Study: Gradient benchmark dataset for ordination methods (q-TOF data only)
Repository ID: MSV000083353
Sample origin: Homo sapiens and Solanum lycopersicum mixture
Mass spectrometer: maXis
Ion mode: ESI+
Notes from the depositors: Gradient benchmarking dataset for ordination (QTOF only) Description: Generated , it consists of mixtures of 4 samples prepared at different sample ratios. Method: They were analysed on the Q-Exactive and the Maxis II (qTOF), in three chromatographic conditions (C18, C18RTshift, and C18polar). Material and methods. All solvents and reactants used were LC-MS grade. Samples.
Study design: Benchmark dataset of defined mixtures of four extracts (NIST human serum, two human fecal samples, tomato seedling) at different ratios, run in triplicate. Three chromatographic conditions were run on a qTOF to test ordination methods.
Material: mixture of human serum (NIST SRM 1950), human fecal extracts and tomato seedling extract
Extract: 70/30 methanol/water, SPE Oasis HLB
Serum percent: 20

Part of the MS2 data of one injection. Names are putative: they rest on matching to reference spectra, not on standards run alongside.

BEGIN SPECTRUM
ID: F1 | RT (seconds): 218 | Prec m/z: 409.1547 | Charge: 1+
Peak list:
142.0667;798
149.0179;851
165.0125;2502
170.0618;3850 = C8H11ClN2+•
176.0367;1410
178.0447;1418
206.0396;10000
207.0440;1136
208.0372;3069 = C7H11ClNO4+
208.0632;8027 = C13H8N2O+•
220.0551;7334
221.0583;850
222.0518;2002 = C11H10O5+•
232.0550;1534
238.0655;5698
239.0680;807
240.0634;1780 = C8H15ClNO5+
248.0494;2966
260.0518;2046
288.0478;1260
294.0931;3140 = C18H15ClN2+•
295.1043;875
303.0937;1180
306.0579;945
334.0881;4988
335.0938;882
336.0866;1294
377.1316;2607
END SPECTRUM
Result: C20H25ClN2O5, [M+H]+, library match (level 2). SMILES CCOC(O)=C1C(COCCN)=NC(C)=C(C(=O)OC)C1c1ccccc1Cl

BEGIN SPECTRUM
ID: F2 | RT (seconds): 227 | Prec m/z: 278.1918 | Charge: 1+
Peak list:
91.0550;2502 = C7H7+ benzyl/tropylium
105.0704;3713 = C8H9+
115.0544;1257 = C9H7+
117.0705;3596 = C9H9+
129.0701;1727 = C10H9+
141.0703;827 = C11H9+
153.0709;438 = C12H9+
155.0865;2544 = C12H11+
178.0784;3311 = C14H10+•
179.0855;3608 = C14H11+ loss of C6H13N
180.0903;489
190.0787;651
191.0859;10000 = C15H11+ loss of C5H13N
192.0913;2693
193.1010;1603 = C15H13+ loss of C5H11N
203.0858;3357
204.0932;2947 = C16H12+•
205.1014;5068 = C16H13+ (*C=C1c2ccccc2CCc2ccccc21)
206.1050;768
217.1019;1339
218.1094;6025 = C17H14+•
219.1133;1157
233.1326;5293 = C18H17+ loss of C2H7N
234.1352;1014
278.1908;1858 = C20H24N+ precursor
END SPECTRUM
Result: [M+H]+, C20H23N, CN(C)CCC=C1c2ccccc2CCc2ccccc21, Amitriptyline [level 2]. (Dibenzocycloheptenes)

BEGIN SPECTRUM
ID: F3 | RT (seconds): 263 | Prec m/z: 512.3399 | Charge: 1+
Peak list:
93.0726;548
104.1081;1353 = C5H14NO+
125.0020;536
175.1461;501
184.0743;10000 = C5H15NO4P+
185.0784;760
258.1100;498 = C8H21NO6P+
310.1472;486
494.3253;648 = C24H49NO7P+ loss of H2O
495.3196;412
510.3362;548
512.3372;1403 = C24H51NO8P+ precursor
END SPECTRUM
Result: C24H51NO8P+; most likely C24H50NO8P as [M+H]+. No structure assigned. Likely class: Glycerophospholipids. (p = 0.90)
